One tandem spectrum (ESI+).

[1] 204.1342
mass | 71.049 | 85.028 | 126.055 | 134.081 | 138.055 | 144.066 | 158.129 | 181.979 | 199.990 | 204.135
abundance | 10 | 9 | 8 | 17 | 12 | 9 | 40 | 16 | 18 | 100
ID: Ion C8H18N3O3+, likely [M+H]+ of C8H17N3O3; structure open. (p = 0.94). Elutes at 0.3 min.
Chance of each structure for C8H17N3O3 [M+H]+: CN=C(NC)NCCCC(O)C(=O)O (in silico) (0.20) | none of these (0.80)
Annotated peaks: 204.135 C8H18N3O3+ precursor | 158.129 C7H16N3O+ (loss of CH2O2) | 144.066 C6H10NO3+ (loss of C2H8N2) | 134.081 C5H12NO3+ (loss of C3H6N2) | 126.055 C6H8NO2+ (loss of C2H10N2O) | 85.028 C4H5O2+ | 71.049 C4H7O+

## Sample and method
Species: Mus musculus
Instrument: Q Exactive
Preparation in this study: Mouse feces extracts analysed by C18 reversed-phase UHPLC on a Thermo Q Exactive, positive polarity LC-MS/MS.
This injection: material: feces; medium: high-fat diet
Dataset: SEED - Fpr1
Tags: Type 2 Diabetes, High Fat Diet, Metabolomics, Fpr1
